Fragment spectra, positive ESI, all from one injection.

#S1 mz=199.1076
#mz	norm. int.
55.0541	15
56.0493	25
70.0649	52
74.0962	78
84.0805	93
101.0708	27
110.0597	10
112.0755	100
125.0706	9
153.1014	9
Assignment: The ion is C9H15N2O3+. Estimated probability 0.99. RT 1.5 min.
Annotated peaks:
  55.0541 C4H7+
  56.0493 C3H6N+
  70.0649 C4H8N+
  74.0962 C4H12N+
  84.0805 C5H10N+
  101.0708 C4H9N2O+ (C5H6O2 lost)
  110.0597 C6H8NO+ (C3H7NO2 lost)
  112.0755 C6H10NO+ (C3H5NO2 lost)
  125.0706 C6H9N2O+ (C3H6O2 lost)
  153.1014 C8H13N2O+ (CH2O2 lost)

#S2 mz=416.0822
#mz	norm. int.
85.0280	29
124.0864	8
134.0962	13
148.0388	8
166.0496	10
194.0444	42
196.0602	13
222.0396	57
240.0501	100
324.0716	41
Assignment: Tentative composition C16H18NO12+. Estimated probability 0.84. RT 1.5 min.
Annotated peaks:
  85.0280 C4H5O2+
  134.0962 C9H12N+
  148.0388 C8H6NO2+
  166.0496 C8H8NO3+
  194.0444 C9H8NO4+
  196.0602 C9H10NO4+
  222.0396 C10H8NO5+
  240.0501 C10H10NO6+
  324.0716 C14H14NO8+ (C2H4O4 lost)

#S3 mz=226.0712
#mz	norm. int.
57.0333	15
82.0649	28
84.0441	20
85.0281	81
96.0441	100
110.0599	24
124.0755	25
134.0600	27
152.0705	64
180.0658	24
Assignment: The ion is C10H12NO5+. Estimated probability 0.99. RT 1.5 min.
Annotated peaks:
  57.0333 C3H5O+
  82.0649 C5H8N+
  84.0441 C4H6NO+
  85.0281 C4H5O2+
  96.0441 C5H6NO+
  110.0599 C6H8NO+
  124.0755 C7H10NO+
  134.0600 C8H8NO+ (C2H4O4 lost)
  152.0705 C8H10NO2+ (C2H2O3 lost)
  180.0658 C9H10NO3+ (CH2O2 lost)

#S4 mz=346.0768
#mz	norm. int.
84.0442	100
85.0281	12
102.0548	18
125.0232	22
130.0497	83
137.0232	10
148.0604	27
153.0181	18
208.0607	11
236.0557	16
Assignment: Tentative composition C13H16NO10+. Class: Carboxylic acids and derivatives. Estimated probability 0.89. RT 1.5 min.
Annotated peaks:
  84.0442 C4H6NO+
  85.0281 C4H5O2+
  102.0548 C4H8NO2+
  125.0232 C6H5O3+
  130.0497 C5H8NO3+
  137.0232 C7H5O3+
  148.0604 C5H10NO4+
  153.0181 C7H5O4+
  208.0607 C10H10NO4+
  236.0557 C11H10NO5+

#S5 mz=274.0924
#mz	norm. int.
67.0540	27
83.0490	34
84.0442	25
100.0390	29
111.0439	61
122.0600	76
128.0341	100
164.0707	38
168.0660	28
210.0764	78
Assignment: Ion C11H16NO7+, likely [M+H]+ of C11H15NO7; structure open. Estimated probability 0.75. RT 1.6 min.
Annotated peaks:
  67.0540 C5H7+
  83.0490 C5H7O+
  84.0442 C4H6NO+
  100.0390 C4H6NO2+
  111.0439 C6H7O2+
  122.0600 C7H8NO+
  128.0341 C5H6NO3+
  164.0707 C9H10NO2+
  168.0660 C8H10NO3+
  210.0764 C10H12NO4+ (CH2O2 + H2O lost)

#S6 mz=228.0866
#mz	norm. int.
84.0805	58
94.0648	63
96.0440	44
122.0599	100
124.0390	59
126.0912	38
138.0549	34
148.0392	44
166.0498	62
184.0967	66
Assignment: The ion is C10H14NO5+. Estimated probability 0.98. RT 1.7 min.
Annotated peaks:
  84.0805 C5H10N+
  94.0648 C6H8N+
  96.0440 C5H6NO+
  122.0599 C7H8NO+
  124.0390 C6H6NO2+
  126.0912 C7H12NO+
  138.0549 C7H8NO2+ (C3H6O3 lost)
  148.0392 C8H6NO2+ (C2H8O3 lost)
  166.0498 C8H8NO3+ (C2H6O2 lost)
  184.0967 C9H14NO3+ (CO2 lost)

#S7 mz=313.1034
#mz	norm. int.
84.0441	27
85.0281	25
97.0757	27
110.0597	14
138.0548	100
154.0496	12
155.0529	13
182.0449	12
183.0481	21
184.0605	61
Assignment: Tentative composition C13H17N2O7+. Class: Carboxylic acids and derivatives. Estimated probability 0.87. RT 1.6 min.
Annotated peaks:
  84.0441 C4H6NO+
  85.0281 C4H5O2+
  97.0757 C5H9N2+
  110.0597 C6H8NO+
  138.0548 C7H8NO2+
  154.0496 C7H8NO3+
  182.0449 C8H8NO4+
  184.0605 C8H10NO4+

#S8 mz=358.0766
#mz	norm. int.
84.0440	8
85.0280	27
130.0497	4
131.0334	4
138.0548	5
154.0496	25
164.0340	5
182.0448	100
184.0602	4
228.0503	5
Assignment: The ion is C14H16NO10+. Estimated probability 0.97. RT 1.7 min.
Annotated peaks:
  84.0440 C4H6NO+
  85.0280 C4H5O2+
  138.0548 C7H8NO2+
  154.0496 C7H8NO3+
  164.0340 C8H6NO3+
  182.0448 C8H8NO4+
  228.0503 C9H10NO6+

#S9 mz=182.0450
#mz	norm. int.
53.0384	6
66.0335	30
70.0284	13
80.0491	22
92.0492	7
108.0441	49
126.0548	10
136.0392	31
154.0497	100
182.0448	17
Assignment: The ion is C8H8NO4+. Class: Pyridines and derivatives. Estimated probability 1.00. RT 1.6 min.
Annotated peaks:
  53.0384 C4H5+
  66.0335 C4H4N+
  70.0284 C3H4NO+
  80.0491 C5H6N+
  92.0492 C6H6N+ (C2H2O4 lost)
  108.0441 C6H6NO+ (C2H2O3 lost)
  126.0548 C6H8NO2+ (C2O2 lost)
  136.0392 C7H6NO2+ (CH2O2 lost)
  154.0497 C7H8NO3+ (CO lost)
  182.0448 C8H8NO4+ precursor

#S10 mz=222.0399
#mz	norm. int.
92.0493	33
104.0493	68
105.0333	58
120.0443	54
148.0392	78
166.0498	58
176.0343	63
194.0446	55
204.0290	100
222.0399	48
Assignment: The ion is C10H8NO5+. Estimated probability 1.00. RT 1.6 min.
Annotated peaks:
  92.0493 C6H6N+
  104.0493 C7H6N+
  105.0333 C7H5O+
  120.0443 C7H6NO+
  148.0392 C8H6NO2+ (C2H2O3 lost)
  166.0498 C8H8NO3+ (C2O2 lost)
  176.0343 C9H6NO3+ (CH2O2 lost)
  194.0446 C9H8NO4+ (CO lost)
  204.0290 C10H6NO4+ (H2O lost)
  222.0399 C10H8NO5+ precursor

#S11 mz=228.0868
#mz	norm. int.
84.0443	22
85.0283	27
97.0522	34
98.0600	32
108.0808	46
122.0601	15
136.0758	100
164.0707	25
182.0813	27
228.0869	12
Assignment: The ion is C10H14NO5+. Class: Carboxylic acids and derivatives. Estimated probability 1.00. RT 1.6 min.
Annotated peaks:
  84.0443 C4H6NO+
  85.0283 C4H5O2+
  98.0600 C5H8NO+
  108.0808 C7H10N+
  122.0601 C7H8NO+
  136.0758 C8H10NO+ (C2H4O4 lost)
  164.0707 C9H10NO2+ (CH2O2 + H2O lost)
  182.0813 C9H12NO3+ (CH2O2 lost)
  228.0869 C10H14NO5+ precursor

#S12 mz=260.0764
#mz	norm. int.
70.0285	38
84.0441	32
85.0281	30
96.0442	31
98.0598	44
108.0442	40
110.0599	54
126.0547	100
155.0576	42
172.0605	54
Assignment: The ion is C10H14NO7+. Estimated probability 0.98. RT 1.5 min.
Annotated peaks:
  70.0285 C3H4NO+
  84.0441 C4H6NO+
  85.0281 C4H5O2+
  96.0442 C5H6NO+
  98.0598 C5H8NO+
  108.0442 C6H6NO+
  110.0599 C6H8NO+
  126.0547 C6H8NO2+
  155.0576 C7H9NO3+•
  172.0605 C7H10NO4+ (C3H4O3 lost)

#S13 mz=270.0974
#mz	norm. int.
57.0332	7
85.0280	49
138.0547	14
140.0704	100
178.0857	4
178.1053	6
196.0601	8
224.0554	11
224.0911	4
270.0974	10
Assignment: Ion C12H16NO6+, likely [M+H]+ of C12H15NO6; structure open. Class: Carboxylic acids and derivatives. Estimated probability 0.95. RT 1.7 min.
Annotated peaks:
  57.0332 C3H5O+
  85.0280 C4H5O2+
  138.0547 C7H8NO2+
  140.0704 C7H10NO2+
  178.0857 C10H12NO2+ (C2H4O4 lost)
  196.0601 C9H10NO4+ (C3H6O2 lost)
  224.0554 C10H10NO5+ (C2H6O lost)
  270.0974 C12H16NO6+ precursor

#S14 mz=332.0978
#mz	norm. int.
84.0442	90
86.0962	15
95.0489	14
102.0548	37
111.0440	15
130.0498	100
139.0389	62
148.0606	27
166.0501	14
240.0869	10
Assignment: The ion is C13H18NO9+. Class: Carboxylic acids and derivatives. Estimated probability 1.00. RT 1.5 min.
Annotated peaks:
  84.0442 C4H6NO+
  86.0962 C5H12N+
  95.0489 C6H7O+
  102.0548 C4H8NO2+
  111.0440 C6H7O2+
  130.0498 C5H8NO3+
  139.0389 C7H7O3+
  148.0606 C5H10NO4+
  166.0501 C8H8NO3+
  240.0869 C11H14NO5+ (C2H4O4 lost)

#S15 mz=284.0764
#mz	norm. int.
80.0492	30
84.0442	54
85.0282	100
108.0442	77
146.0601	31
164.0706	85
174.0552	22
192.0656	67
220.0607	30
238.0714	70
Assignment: The ion is C12H14NO7+. Estimated probability 0.99. RT 1.6 min.
Annotated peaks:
  80.0492 C5H6N+
  84.0442 C4H6NO+
  85.0282 C4H5O2+
  108.0442 C6H6NO+
  146.0601 C9H8NO+
  164.0706 C9H10NO2+
  174.0552 C10H8NO2+
  192.0656 C10H10NO3+ (C2H4O4 lost)
  220.0607 C11H10NO4+ (CH2O2 + H2O lost)
  238.0714 C11H12NO5+ (CH2O2 lost)

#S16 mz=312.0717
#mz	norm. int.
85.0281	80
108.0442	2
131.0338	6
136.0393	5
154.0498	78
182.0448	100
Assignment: Tentative composition C13H14NO8+. Estimated probability 0.83. RT 1.7 min.
Annotated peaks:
  85.0281 C4H5O2+
  131.0338 C5H7O4+
  136.0393 C7H6NO2+
  154.0498 C7H8NO3+
  182.0448 C8H8NO4+

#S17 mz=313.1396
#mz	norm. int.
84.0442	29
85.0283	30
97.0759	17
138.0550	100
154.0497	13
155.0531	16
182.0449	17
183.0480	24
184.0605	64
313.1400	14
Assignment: The ion is C14H21N2O6+. Estimated probability 0.98. RT 1.6 min.
Annotated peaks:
  84.0442 C4H6NO+
  85.0283 C4H5O2+
  97.0759 C5H9N2+
  138.0550 C7H8NO2+
  154.0497 C7H8NO3+
  182.0449 C8H8NO4+
  184.0605 C8H10NO4+
  313.1400 C14H21N2O6+ precursor

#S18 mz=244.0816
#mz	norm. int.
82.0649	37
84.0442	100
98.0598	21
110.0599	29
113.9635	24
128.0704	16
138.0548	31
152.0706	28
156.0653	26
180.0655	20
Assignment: The ion is C10H14NO6+. Class: Carboxylic acids and derivatives. Estimated probability 0.99. RT 1.6 min.
Annotated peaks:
  82.0649 C5H8N+
  84.0442 C4H6NO+
  98.0598 C5H8NO+
  110.0599 C6H8NO+
  128.0704 C6H10NO2+
  138.0548 C7H8NO2+
  152.0706 C8H10NO2+ (C2H4O4 lost)
  156.0653 C7H10NO3+ (C3H4O3 lost)
  180.0655 C9H10NO3+ (CH2O2 + H2O lost)
Structure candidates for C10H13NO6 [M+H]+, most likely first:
  2-(2,6-dioxopiperidin-1-yl)pentanedioic acid, O=C(O)CCC(C(=O)O)N1C(=O)CCCC1=O, p=0.11
  something else, p=0.89

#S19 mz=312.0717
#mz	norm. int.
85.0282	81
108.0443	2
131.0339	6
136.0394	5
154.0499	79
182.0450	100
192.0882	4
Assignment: Tentative composition C13H14NO8+. Estimated probability 0.83. RT 1.6 min.
Annotated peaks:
  85.0282 C4H5O2+
  131.0339 C5H7O4+
  136.0394 C7H6NO2+
  154.0499 C7H8NO3+
  182.0450 C8H8NO4+

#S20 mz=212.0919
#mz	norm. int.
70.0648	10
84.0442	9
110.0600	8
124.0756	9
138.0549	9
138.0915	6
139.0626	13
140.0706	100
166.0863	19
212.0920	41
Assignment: Ion C10H14NO4+, likely [M+H]+ of C10H13NO4; structure open. Estimated probability 0.82. RT 1.6 min.
Annotated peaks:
  70.0648 C4H8N+
  84.0442 C4H6NO+
  110.0600 C6H8NO+
  124.0756 C7H10NO+ (C3H4O3 lost)
  138.0549 C7H8NO2+ (C3H6O2 lost)
  138.0915 C8H12NO+ (C2H2O3 lost)
  139.0626 C7H9NO2+•
  140.0706 C7H10NO2+ (C3H4O2 lost)
  166.0863 C9H12NO2+ (CH2O2 lost)
  212.0920 C10H14NO4+ precursor

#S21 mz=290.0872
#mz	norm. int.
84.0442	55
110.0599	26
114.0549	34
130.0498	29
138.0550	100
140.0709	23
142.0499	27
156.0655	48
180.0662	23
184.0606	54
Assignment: Tentative composition C11H16NO8+. Estimated probability 0.78. RT 1.5 min.
Annotated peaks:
  84.0442 C4H6NO+
  110.0599 C6H8NO+
  114.0549 C5H8NO2+
  130.0498 C5H8NO3+
  138.0550 C7H8NO2+
  140.0709 C7H10NO2+
  142.0499 C6H8NO3+
  156.0655 C7H10NO3+
  180.0662 C9H10NO3+
  184.0606 C8H10NO4+

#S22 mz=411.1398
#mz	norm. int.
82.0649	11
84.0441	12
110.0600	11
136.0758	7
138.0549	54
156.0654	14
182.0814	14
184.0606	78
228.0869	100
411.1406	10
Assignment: Formula C18H22N2O9 ([M+H]+), rings plus double bonds: 9. No structure assigned. RT 1.7 min.
Annotated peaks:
  82.0649 C5H8N+
  84.0441 C4H6NO+
  110.0600 C6H8NO+
  136.0758 C8H10NO+
  138.0549 C7H8NO2+
  156.0654 C7H10NO3+
  182.0814 C9H12NO3+
  184.0606 C8H10NO4+
  228.0869 C10H14NO5+
  411.1406 C18H23N2O9+ precursor

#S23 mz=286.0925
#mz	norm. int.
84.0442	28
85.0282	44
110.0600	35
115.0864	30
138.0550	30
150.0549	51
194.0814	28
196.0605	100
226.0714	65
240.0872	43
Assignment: The ion is C12H16NO7+. Class: Carboxylic acids and derivatives. Estimated probability 0.99. RT 1.5 min.
Annotated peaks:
  84.0442 C4H6NO+
  85.0282 C4H5O2+
  110.0600 C6H8NO+
  138.0550 C7H8NO2+
  150.0549 C8H8NO2+
  194.0814 C10H12NO3+ (C2H4O4 lost)
  196.0605 C9H10NO4+ (C3H6O3 lost)
  226.0714 C10H12NO5+ (C2H4O2 lost)
  240.0872 C11H14NO5+ (CH2O2 lost)

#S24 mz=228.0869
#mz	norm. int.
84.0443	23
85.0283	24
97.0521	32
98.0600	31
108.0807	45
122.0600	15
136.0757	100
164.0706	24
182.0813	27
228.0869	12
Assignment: The ion is C10H14NO5+. Class: Carboxylic acids and derivatives. Estimated probability 1.00. RT 1.6 min.
Annotated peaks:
  84.0443 C4H6NO+
  85.0283 C4H5O2+
  98.0600 C5H8NO+
  108.0807 C7H10N+
  122.0600 C7H8NO+
  136.0757 C8H10NO+ (C2H4O4 lost)
  164.0706 C9H10NO2+ (CH2O2 + H2O lost)
  182.0813 C9H12NO3+ (CH2O2 lost)
  228.0869 C10H14NO5+ precursor

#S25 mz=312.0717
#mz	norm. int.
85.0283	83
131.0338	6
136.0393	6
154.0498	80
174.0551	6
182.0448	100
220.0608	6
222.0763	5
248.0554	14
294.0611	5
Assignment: Tentative composition C13H14NO8+. Estimated probability 0.83. RT 1.5 min.
Annotated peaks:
  85.0283 C4H5O2+
  131.0338 C5H7O4+
  136.0393 C7H6NO2+
  154.0498 C7H8NO3+
  174.0551 C10H8NO2+
  182.0448 C8H8NO4+
  220.0608 C11H10NO4+ (C2H4O4 lost)
  222.0763 C11H12NO4+ (C2H2O4 lost)
  248.0554 C12H10NO5+ (CH2O2 + H2O lost)
  294.0611 C13H12NO7+ (H2O lost)

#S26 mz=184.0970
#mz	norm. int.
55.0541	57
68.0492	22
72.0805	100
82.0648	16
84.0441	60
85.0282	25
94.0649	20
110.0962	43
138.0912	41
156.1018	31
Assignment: The ion is C9H14NO3+. Estimated probability 0.98. RT 1.7 min.
Annotated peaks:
  55.0541 C4H7+
  68.0492 C4H6N+
  72.0805 C4H10N+
  82.0648 C5H8N+
  84.0441 C4H6NO+
  85.0282 C4H5O2+ (C5H9NO lost)
  94.0649 C6H8N+ (C3H6O3 lost)
  110.0962 C7H12N+ (C2H2O3 lost)
  138.0912 C8H12NO+ (CH2O2 lost)
  156.1018 C8H14NO2+ (CO lost)

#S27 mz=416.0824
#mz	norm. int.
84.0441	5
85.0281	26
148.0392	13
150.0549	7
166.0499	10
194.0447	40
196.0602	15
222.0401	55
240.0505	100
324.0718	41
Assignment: Tentative composition C16H18NO12+. Estimated probability 0.84. RT 1.5 min.
Annotated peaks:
  84.0441 C4H6NO+
  85.0281 C4H5O2+
  148.0392 C8H6NO2+
  150.0549 C8H8NO2+
  166.0499 C8H8NO3+
  194.0447 C9H8NO4+
  196.0602 C9H10NO4+
  222.0401 C10H8NO5+
  240.0505 C10H10NO6+
  324.0718 C14H14NO8+ (C2H4O4 lost)

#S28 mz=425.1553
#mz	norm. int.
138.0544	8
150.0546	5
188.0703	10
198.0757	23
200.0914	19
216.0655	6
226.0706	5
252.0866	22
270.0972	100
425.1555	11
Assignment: Not annotated. RT 1.6 min.

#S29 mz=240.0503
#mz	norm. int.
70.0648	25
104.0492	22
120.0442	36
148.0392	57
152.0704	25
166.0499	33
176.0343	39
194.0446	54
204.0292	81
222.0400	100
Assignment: The ion is C10H10NO6+. Estimated probability 1.00. RT 1.5 min.
Annotated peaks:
  104.0492 C7H6N+
  120.0442 C7H6NO+
  148.0392 C8H6NO2+ (C2H4O4 lost)
  152.0704 C8H10NO2+ (C2O4 lost)
  166.0499 C8H8NO3+ (C2H2O3 lost)
  176.0343 C9H6NO3+ (CH2O2 + H2O lost)
  194.0446 C9H8NO4+ (CH2O2 lost)
  204.0292 C10H6NO4+ (2 H2O lost)
  222.0400 C10H8NO5+ (H2O lost)

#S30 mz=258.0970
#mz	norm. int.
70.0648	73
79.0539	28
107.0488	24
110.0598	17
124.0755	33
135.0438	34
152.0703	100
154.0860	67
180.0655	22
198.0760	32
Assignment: Ion C11H16NO6+, likely [M+H]+ of C11H15NO6; structure open. Class: Carboxylic acids and derivatives. Estimated probability 0.81. RT 1.7 min.
Annotated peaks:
  70.0648 C4H8N+
  79.0539 C6H7+
  107.0488 C7H7O+
  110.0598 C6H8NO+
  124.0755 C7H10NO+
  135.0438 C8H7O2+
  152.0703 C8H10NO2+
  154.0860 C8H12NO2+
  180.0655 C9H10NO3+ (C2H6O3 lost)
  198.0760 C9H12NO4+ (C2H4O2 lost)

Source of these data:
Source: Amycolatopsis japonicum
MS platform: Orbitrap ID-X
Preparation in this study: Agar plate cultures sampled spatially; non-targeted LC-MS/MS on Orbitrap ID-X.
Setting: agar plate
Genotype: EDDS gene deletion mutant
Data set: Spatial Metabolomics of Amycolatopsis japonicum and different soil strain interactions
